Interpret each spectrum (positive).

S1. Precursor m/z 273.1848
273.185 36 C18H25O2+ precursor
255.211 46
245.164 10
227.180 5 C17H23+ (CH2O2 lost)
217.123 7 C14H17O2+ (C4H8 lost)
213.164 19 C16H21+ (C2H4O2 lost)
199.148 10 C15H19+ (C3H6O2 lost)
189.164 4 C14H21+ (C4H4O2 lost)
187.148 4 C14H19+ (C4H6O2 lost)
185.132 7 C14H17+ (C4H8O2 lost)
173.132 11 C13H17+ (C5H8O2 lost)
171.117 9 C13H15+ (C5H10O2 lost)
163.112 6 C11H15O+ (C7H10O lost)
161.132 100 C12H17+ (C6H8O2 lost)
159.117 12 C12H15+ (C6H10O2 lost)
157.101 15 C12H13+ (C6H12O2 lost)
149.133 4 C11H17+ (C7H8O2 lost)
147.117 21 C11H15+ (C7H10O2 lost)
145.101 11 C11H13+ (C7H12O2 lost)
143.086 13 C11H11+ (C7H14O2 lost)
135.117 5 C10H15+ (C8H10O2 lost)
133.101 8 C10H13+ (C8H12O2 lost)
131.085 8 C10H11+ (C8H14O2 lost)
129.070 16 C10H9+ (C8H16O2 lost)
121.101 8 C9H13+ (C9H12O2 lost)
119.085 12 C9H11+ (C9H14O2 lost)
117.070 6 C9H9+ (C9H16O2 lost)
109.101 6 C8H13+ (C10H12O2 lost)
108.080 5
107.086 10 C8H11+ (C10H14O2 lost)
105.070 12 C8H9+ (C10H16O2 lost)
95.086 11 C7H11+ (C11H14O2 lost)
93.070 7 C7H9+ (C11H16O2 lost)
91.054 6 C7H7+ (C11H18O2 lost)
81.070 8 C6H9+ (C12H16O2 lost)
79.054 5 C6H7+ (C12H18O2 lost)
Interpretation: The ion is C18H25O2+. Confidence 1.00. RT = 321 s

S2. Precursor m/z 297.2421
297.242 10 C18H33O3+ precursor
279.232 100 C18H31O2+ (H2O lost)
261.221 33 C18H29O+ (2 H2O lost)
243.211 14 C18H27+ (3 H2O lost)
187.148 6
173.132 10
161.132 11 C12H17+ (C6H16O3 lost)
159.117 7 C12H15+ (C6H18O3 lost)
149.133 10 C11H17+ (C7H16O3 lost)
147.117 11 C11H15+ (C7H18O3 lost)
145.101 7 C11H13+ (C7H20O3 lost)
139.112 7 C9H15O+ (C9H18O2 lost)
137.132 9 C10H17+ (C8H16O3 lost)
135.117 20 C10H15+ (C8H18O3 lost)
133.101 8 C10H13+ (C8H20O3 lost)
133.065 5 C9H9O+ (C9H24O2 lost)
131.086 6 C10H11+ (C8H22O3 lost)
125.096 5 C8H13O+ (C10H20O2 lost)
123.117 23 C9H15+ (C9H18O3 lost)
121.101 22 C9H13+ (C9H20O3 lost)
119.085 6 C9H11+ (C9H22O3 lost)
109.101 46 C8H13+ (C10H20O3 lost)
107.086 20 C8H11+ (C10H22O3 lost)
105.070 7 C8H9+ (C10H24O3 lost)
97.101 13 C7H13+
97.065 8 C6H9O+
95.086 70 C7H11+
93.070 17 C7H9+
85.065 5 C5H9O+
83.086 12 C6H11+
81.070 61 C6H9+
79.054 11 C6H7+
71.049 7 C4H7O+
69.070 23 C5H9+
67.055 35 C5H7+
55.055 10 C4H7+
Interpretation: The ion is C18H33O3+. Confidence 1.00. RT = 323 s

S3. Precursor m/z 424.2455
406.241 3
400.863 2
363.193 3
283.227 100 C17H31O3+ (C2H8NO4P lost)
252.233 13 C16H30NO+ (C3H9O6P lost)
216.063 3
209.190 8 C14H25O+
198.052 3
191.179 13 C14H23+
156.077 4
155.011 11 C3H8O5P+
149.132 2
138.055 3
135.117 11 C10H15+
129.054 3
123.116 6 C9H15+
121.101 18 C9H13+
111.117 3
111.080 6 C7H11O+
110.071 5
109.101 12 C8H13+
107.086 6 C8H11+
98.984 4 H4O4P+
97.101 3
97.065 7 C6H9O+
95.086 9 C7H11+
93.070 5 C7H9+
83.086 9 C6H11+
83.049 4
81.070 8 C6H9+
79.054 3
69.070 13 C5H9+
67.055 8 C5H7+
62.060 32 C2H8NO+
57.034 3
55.055 2
Interpretation: [M+H]+ of LPE 14:1, C19H38NO7P (rule-based lipid annotation). RT = 322 s

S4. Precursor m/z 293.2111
293.211 100 C18H29O3+ precursor
275.248 12
275.200 43 C18H27O2+ (H2O lost)
177.127 19 C12H17O+ (C6H12O2 lost)
173.132 12 C13H17+ (C5H12O3 lost)
163.112 40 C11H15O+ (C7H14O2 lost)
159.117 16 C12H15+ (C6H14O3 lost)
151.112 35 C10H15O+ (C8H14O2 lost)
149.132 13 C11H17+ (C7H12O3 lost)
149.096 19 C10H13O+ (C8H16O2 lost)
147.116 16 C11H15+ (C7H14O3 lost)
145.101 21 C11H13+ (C7H16O3 lost)
135.117 24 C10H15+ (C8H14O3 lost)
133.101 19 C10H13+ (C8H16O3 lost)
131.086 16 C10H11+ (C8H18O3 lost)
125.096 12 C8H13O+ (C10H16O2 lost)
123.117 16 C9H15+ (C9H14O3 lost)
123.080 13 C8H11O+ (C10H18O2 lost)
121.101 30 C9H13+ (C9H16O3 lost)
119.086 23 C9H11+ (C9H18O3 lost)
109.101 30 C8H13+ (C10H16O3 lost)
109.065 12 C7H9O+ (C11H20O2 lost)
107.086 31 C8H11+ (C10H18O3 lost)
107.049 13 C7H7O+ (C11H22O2 lost)
105.070 19 C8H9+ (C10H20O3 lost)
95.086 73 C7H11+ (C11H18O3 lost)
95.049 18 C6H7O+ (C12H22O2 lost)
93.070 40 C7H9+
91.054 15 C7H7+
85.029 13 C4H5O2+
83.086 17 C6H11+
81.070 74 C6H9+
79.055 24 C6H7+
69.070 26 C5H9+
67.055 62 C5H7+
55.055 14 C4H7+
Interpretation: The ion is C18H29O3+. Class: Fatty Acyls. Confidence 1.00. RT = 318 s

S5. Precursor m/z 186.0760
186.076 21 C8H12NO4+ precursor
168.065 15 C8H10NO3+ (H2O lost)
144.066 39 C6H10NO3+ (C2H2O lost)
138.055 100 C7H8NO2+ (CH4O2 lost)
127.039 4 C6H7O3+ (C2H5NO lost)
126.055 27 C6H8NO2+ (C2H4O2 lost)
124.039 2
109.028 5 C6H5O2+ (C2H7NO2 lost)
98.060 10 C5H8NO+ (C3H4O3 lost)
97.028 4 C5H5O2+ (C3H7NO2 lost)
96.044 11 C5H6NO+ (C3H6O3 lost)
84.044 4
81.034 3
Interpretation: The ion is C8H12NO4+. Class: Organooxygen compounds. Confidence 1.00. RT = 320 s

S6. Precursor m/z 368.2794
368.280 42 C21H38NO4+ precursor
189.164 6 C14H21+ (C7H17NO4 lost)
144.102 4
133.101 3
123.117 3
119.085 2
109.101 4
95.086 4
85.029 100 C4H5O2+
81.070 5 C6H9+
69.070 3
67.055 3
60.081 15 C3H10N+
Interpretation: acylcarnitine; CAR 14:2; C21H37NO4; [M+H]+. RT = 322 s

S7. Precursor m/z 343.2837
297.242 12
279.232 100 C18H31O2+ (C2H8O2 lost)
261.221 34 C18H29O+ (C2H10O3 lost)
243.211 17
233.153 8
201.163 7
187.148 9 C14H19+ (C6H20O4 lost)
175.148 7 C13H19+ (C7H20O4 lost)
173.132 11 C13H17+ (C7H22O4 lost)
163.148 5 C12H19+ (C8H20O4 lost)
161.132 16
159.117 8 C12H15+ (C8H24O4 lost)
149.133 15 C11H17+ (C9H22O4 lost)
147.117 19 C11H15+ (C9H24O4 lost)
145.101 8 C11H13+ (C9H26O4 lost)
137.133 10 C10H17+
135.117 27 C10H15+
133.101 14 C10H13+
131.085 7 C10H11+
123.117 22 C9H15+
121.101 22 C9H13+
119.086 11 C9H11+
109.101 48 C8H13+
107.085 20 C8H11+
105.070 8 C8H9+
97.101 9 C7H13+
97.065 5 C6H9O+
95.086 64 C7H11+
93.070 18 C7H9+
85.065 5 C5H9O+
83.086 11 C6H11+
81.070 57 C6H9+
79.054 8 C6H7+
69.070 15 C5H9+
67.055 30 C5H7+
55.055 6 C4H7+
Interpretation: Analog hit: FA 18:1;O2 | [M+H]+ | delta +28.0313 | +C2H4. 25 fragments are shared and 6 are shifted. Ion C20H39O4+, neutral C20H38O4. The formula is firmer than the structure. RT = 324 s

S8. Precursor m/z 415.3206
415.321 84 C27H43O3+ precursor
397.310 100 C27H41O2+ (H2O lost)
303.232 37 C20H31O2+ (C7H12O lost)
273.221 43 C19H29O+ (C8H14O2 lost)
257.226 24 C19H29+ (C8H14O3 lost)
255.211 43 C19H27+ (C8H16O3 lost)
241.195 41 C18H25+ (C9H18O3 lost)
215.179 24 C16H23+
213.164 29 C16H21+
209.153 17 C13H21O2+
201.164 33 C15H21+
199.148 21 C15H19+
187.148 36 C14H19+
185.133 19 C14H17+
175.148 22 C13H19+
173.132 35 C13H17+
163.112 18 C11H15O+
161.132 87 C12H17+
159.117 65 C12H15+
151.112 20 C10H15O+
149.132 24 C11H17+
147.117 78 C11H15+
145.101 62 C11H13+
135.117 64 C10H15+
133.101 86 C10H13+
131.086 30 C10H11+
121.101 55 C9H13+
119.086 48 C9H11+
109.101 44 C8H13+
107.085 82 C8H11+
105.070 41 C8H9+
97.101 29 C7H13+
95.085 59 C7H11+
93.070 37 C7H9+
81.070 45 C6H9+
67.055 17 C5H7+
Interpretation: The ion is C27H43O3+. Class: Steroids and steroid derivatives. Confidence 1.00. RT = 318 s

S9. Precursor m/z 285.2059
229.216 16 C14H29O2+ (C2O2 lost)
211.206 7 C14H27O+ (C2H2O3 lost)
193.122 37
175.147 5
175.112 26
165.127 10 C11H17O+ (C5H12O3 lost)
161.133 5
157.101 15
147.117 43 C11H15+ (C5H14O4 lost)
145.102 5 C11H13+ (C5H16O4 lost)
137.132 13 C10H17+ (C6H12O4 lost)
135.116 7 C10H15+ (C6H14O4 lost)
133.101 12 C10H13+ (C6H16O4 lost)
123.117 17 C9H15+ (C7H14O4 lost)
121.101 6 C9H13+ (C7H16O4 lost)
119.085 11 C9H11+ (C7H18O4 lost)
117.092 5 C6H13O2+ (C10H16O2 lost)
111.116 16 C8H15+ (C8H14O4 lost)
109.101 34 C8H13+ (C8H16O4 lost)
109.065 8 C7H9O+ (C9H20O3 lost)
105.070 6 C8H9+ (C8H20O4 lost)
103.075 10 C5H11O2+ (C11H18O2 lost)
97.101 27 C7H13+ (C9H16O4 lost)
97.065 6 C6H9O+ (C10H20O3 lost)
95.086 70 C7H11+ (C9H18O4 lost)
93.069 6 C7H9+ (C9H20O4 lost)
89.060 8
85.101 44 C6H13+
83.086 21 C6H11+
81.070 52 C6H9+
71.086 89 C5H11+
69.070 36 C5H9+
67.055 26 C5H7+
57.070 100 C4H9+
57.034 39 C3H5O+
55.055 14 C4H7+
Interpretation: The ion is C16H29O4+. Confidence 0.98. RT = 323 s

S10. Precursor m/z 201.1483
183.117 3
173.117 27 C9H17O3+ (C2H4 lost)
159.117 6
157.101 2
155.107 8 C9H15O2+ (C2H6O lost)
145.101 4
137.096 5 C9H13O+ (C2H8O2 lost)
131.086 3
119.086 7 C9H11+ (C2H10O3 lost)
111.080 4
109.101 100 C8H13+ (C3H8O3 lost)
98.984 2
95.085 7 C7H11+ (C4H10O3 lost)
93.070 4 C7H9+ (C4H12O3 lost)
91.054 4
85.065 2
83.086 6 C6H11+ (C5H10O3 lost)
81.070 7 C6H9+ (C5H12O3 lost)
71.049 4
67.055 55 C5H7+ (C6H14O3 lost)
59.050 4
55.055 3
Interpretation: C11H21O3+; most likely C11H20O3 as [M+H]+. No structure assigned. Class: Fatty Acyls. Confidence 0.95. RT = 327 s.
Ranked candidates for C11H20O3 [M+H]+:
  0.18 Ethyl 9-oxononanoate, CCOC(=O)CCCCCCCC=O
  0.82 not listed

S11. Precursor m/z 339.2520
321.256 19
293.211 72 C18H29O3+ (C2H6O lost)
275.200 100 C18H27O2+ (C2H8O2 lost)
257.190 18 C18H25O+ (C2H10O3 lost)
173.133 18
167.107 36
163.112 16 C11H15O+ (C9H20O3 lost)
159.117 18 C12H15+ (C8H20O4 lost)
153.091 34
151.112 15 C10H15O+ (C10H20O3 lost)
149.096 20 C10H13O+ (C10H22O3 lost)
147.117 29 C11H15+ (C9H20O4 lost)
145.101 28 C11H13+ (C9H22O4 lost)
139.112 19 C9H15O+
135.117 17 C10H15+
133.101 32 C10H13+
131.086 23 C10H11+
125.096 21 C8H13O+
123.117 19 C9H15+
121.101 56 C9H13+
119.086 20 C9H11+
111.080 18 C7H11O+
109.101 33 C8H13+
107.085 38 C8H11+
105.070 18 C8H9+
97.101 28 C7H13+
97.065 19 C6H9O+
95.086 51 C7H11+
93.070 37 C7H9+
91.054 16 C7H7+
83.086 18 C6H11+
81.070 56 C6H9+
79.054 21 C6H7+
69.070 27 C5H9+
67.055 36 C5H7+
55.055 15 C4H7+
Interpretation: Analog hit: FA 18:2;O3 | [M+H-H2O]+ | delta +28.0313 | +C2H4. 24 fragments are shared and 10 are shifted. Ion formula C20H35O4+. Most simply C2H4 more (chain two carbons longer, or two methyls), position undetermined. The scaffold is a hypothesis. RT = 317 s

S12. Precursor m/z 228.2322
228.232 100 C14H30NO+ precursor
221.058 2
210.222 4 C14H28N+ (H2O lost)
123.117 1 C9H15+ (C5H15NO lost)
109.101 10 C8H13+ (C6H17NO lost)
97.101 6 C7H13+ (C7H17NO lost)
95.085 17 C7H11+ (C7H19NO lost)
83.086 6 C6H11+ (C8H19NO lost)
81.070 15 C6H9+ (C8H21NO lost)
71.086 1 C5H11+ (C9H19NO lost)
71.049 5 C4H7O+ (C10H23N lost)
70.065 2 C4H8N+ (C10H22O lost)
69.070 10 C5H9+ (C9H21NO lost)
67.055 8 C5H7+ (C9H23NO lost)
60.045 3 C2H6NO+ (C12H24 lost)
57.070 2 C4H9+ (C10H21NO lost)
55.055 4 C4H7+ (C10H23NO lost)
54.023 1
52.897 1
Interpretation: C14H30NO+; most likely C14H29NO as [M+H]+. No structure assigned. Confidence 0.81. RT = 325 s

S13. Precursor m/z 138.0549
138.055 77 C7H8NO2+ precursor
110.060 6 C6H8NO+ (CO lost)
97.028 8 C5H5O2+ (C2H3N lost)
96.044 100 C5H6NO+ (C2H2O lost)
82.065 11 C5H8N+ (C2O2 lost)
69.034 30 C4H5O+ (C3H3NO lost)
68.050 3
Interpretation: The ion is C7H8NO2+. May be an in-source fragment. Confidence 1.00. RT = 320 s

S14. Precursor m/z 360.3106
360.311 100 C20H42NO4+ precursor
342.300 45 C20H40NO3+ (H2O lost)
324.290 49 C20H38NO2+ (2 H2O lost)
312.290 11 C19H38NO2+ (CH4O2 lost)
298.275 3 C18H36NO2+ (C2H6O2 lost)
296.258 18 C18H34NO2+ (C2H8O2 lost)
285.242 3 C17H33O3+ (C3H9NO lost)
279.231 4
278.248 35 C18H32NO+ (C2H10O3 lost)
266.248 14 C17H32NO+ (C3H10O3 lost)
261.221 4 C18H29O+ (C2H13NO3 lost)
252.232 2
250.252 3
161.132 3
149.133 3
147.117 3
135.117 7 C10H15+
133.101 3
123.117 6 C9H15+
121.101 6 C9H13+
119.085 3
109.101 18 C8H13+
107.085 4 C8H11+
97.101 6 C7H13+
95.085 32 C7H11+
93.070 5 C7H9+
83.086 8 C6H11+
81.070 29 C6H9+
79.054 4 C6H7+
70.065 23 C4H8N+
69.070 8 C5H9+
67.055 13 C5H7+
60.045 81 C2H6NO+
58.066 3
56.050 3 C3H6N+
55.055 4 C4H7+
Interpretation: C20H42NO4+; most likely C20H41NO4 as [M+H]+. No structure assigned. Confidence 0.88. RT = 324 s

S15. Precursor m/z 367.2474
367.247 47 C21H35O5+ precursor
349.287 10
293.211 100 C18H29O3+ (C3H6O2 lost)
275.201 14 C18H27O2+ (C3H8O3 lost)
189.112 13 C9H17O4+ (C12H18O lost)
177.127 8 C12H17O+ (C9H18O4 lost)
163.111 7 C11H15O+
151.111 8 C10H15O+
149.132 7 C11H17+
139.112 26 C9H15O+
137.096 7 C9H13O+
135.080 8 C9H11O+
133.101 14 C10H13+
125.096 23 C8H13O+
121.101 7 C9H13+
119.086 13 C9H11+
111.081 7 C7H11O+
109.101 28 C8H13+
107.086 18 C8H11+
105.070 9 C8H9+
99.080 31 C6H11O+
97.101 23 C7H13+
95.085 24 C7H11+
95.049 10 C6H7O+
93.070 24 C7H9+
91.054 12 C7H7+
83.086 13 C6H11+
83.049 11 C5H7O+
81.070 27 C6H9+
81.034 8 C5H5O+
79.054 18 C6H7+
71.086 66 C5H11+
69.070 13 C5H9+
67.055 35 C5H7+
57.034 12 C3H5O+
55.055 18 C4H7+
Interpretation: The ion is C21H35O5+. Confidence 0.96. RT = 325 s

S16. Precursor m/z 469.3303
469.331 31 C30H45O4+ precursor
285.242 19 C17H33O3+ (C13H12O lost)
279.159 16 C16H23O4+ (C14H22 lost)
265.143 8 C15H21O4+
233.153 48 C15H21O2+
219.138 24 C14H19O2+
217.195 30 C16H25+
205.195 17 C15H25+
203.179 71 C15H23+
191.179 100 C14H23+
189.164 29 C14H21+
187.148 65 C14H19+
175.148 17 C13H19+
173.132 46 C13H17+
163.148 16 C12H19+
162.112 10
161.132 33 C12H17+
159.117 16 C12H15+
155.010 9
149.133 25 C11H17+
147.117 32 C11H15+
137.132 11 C10H17+
135.117 32 C10H15+
133.101 27 C10H13+
123.117 24 C9H15+
121.101 34 C9H13+
119.086 34 C9H11+
109.101 39 C8H13+
107.085 26 C8H11+
105.070 20 C8H9+
95.086 44 C7H11+
93.070 12 C7H9+
88.039 10
83.086 9 C6H11+
81.070 22 C6H9+
69.070 9 C5H9+
Interpretation: The ion is C30H45O4+. Class: Prenol lipids. Confidence 1.00. RT = 327 s

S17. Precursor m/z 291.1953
291.196 100 C18H27O3+ precursor
273.185 22 C18H25O2+ (H2O lost)
217.122 19 C14H17O2+ (C4H10O lost)
213.164 9 C16H21+ (C2H6O3 lost)
189.164 60 C14H21+ (C4H6O3 lost)
171.117 9 C13H15+ (C5H12O3 lost)
163.112 9 C11H15O+ (C7H12O2 lost)
161.133 15 C12H17+ (C6H10O3 lost)
157.101 24 C12H13+ (C6H14O3 lost)
155.070 14 C8H11O3+ (C10H16 lost)
149.132 16 C11H17+ (C7H10O3 lost)
147.117 11 C11H15+ (C7H12O3 lost)
145.101 9 C11H13+ (C7H14O3 lost)
143.086 11 C11H11+ (C7H16O3 lost)
135.117 22 C10H15+ (C8H12O3 lost)
133.101 40 C10H13+ (C8H14O3 lost)
131.085 18 C10H11+ (C8H16O3 lost)
129.070 10 C10H9+ (C8H18O3 lost)
129.055 22 C6H9O3+ (C12H18 lost)
121.101 23 C9H13+ (C9H14O3 lost)
119.086 23 C9H11+ (C9H16O3 lost)
117.070 15 C9H9+ (C9H18O3 lost)
111.044 16 C6H7O2+ (C12H20O lost)
109.101 9 C8H13+ (C10H14O3 lost)
107.085 27 C8H11+ (C10H16O3 lost)
107.049 12 C7H7O+ (C11H20O2 lost)
105.070 15 C8H9+ (C10H18O3 lost)
95.086 18 C7H11+ (C11H16O3 lost)
93.070 38 C7H9+ (C11H18O3 lost)
91.054 23 C7H7+
83.049 9 C5H7O+
81.070 25 C6H9+
79.054 22 C6H7+
69.070 19 C5H9+
67.055 12 C5H7+
55.055 9 C4H7+
Interpretation: The ion is C18H27O3+. Confidence 1.00. RT = 323 s

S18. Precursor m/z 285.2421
285.242 100 C17H33O3+ precursor
239.180 2
229.216 8 C14H29O2+ (C3H4O lost)
211.205 2 C14H27O+ (C3H6O2 lost)
193.122 9
175.147 2
175.112 5
165.127 2
157.101 2
147.117 9 C11H15+ (C6H18O3 lost)
145.101 2
137.132 6 C10H17+ (C7H16O3 lost)
133.101 3 C10H13+ (C7H20O3 lost)
131.085 2
123.117 8 C9H15+ (C8H18O3 lost)
121.101 2 C9H13+ (C8H20O3 lost)
119.085 3 C9H11+ (C8H22O3 lost)
111.117 10 C8H15+ (C9H18O3 lost)
109.101 15 C8H13+ (C9H20O3 lost)
105.070 2 C8H9+ (C9H24O3 lost)
103.075 2
97.101 16 C7H13+ (C10H20O3 lost)
95.086 30 C7H11+ (C10H22O3 lost)
93.070 2
89.060 4
85.101 21 C6H13+
85.028 4 C4H5O2+
83.086 14 C6H11+
83.049 2
81.070 26 C6H9+
71.086 37 C5H11+
69.070 19 C5H9+
67.055 10 C5H7+
57.070 48 C4H9+
57.034 18 C3H5O+
55.055 6 C4H7+
Interpretation: The ion is C17H33O3+. Class: Glycerolipids. Confidence 1.00. RT = 326 s

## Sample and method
Source given for the study: environmental samples
Instrument: Q Exactive
Sample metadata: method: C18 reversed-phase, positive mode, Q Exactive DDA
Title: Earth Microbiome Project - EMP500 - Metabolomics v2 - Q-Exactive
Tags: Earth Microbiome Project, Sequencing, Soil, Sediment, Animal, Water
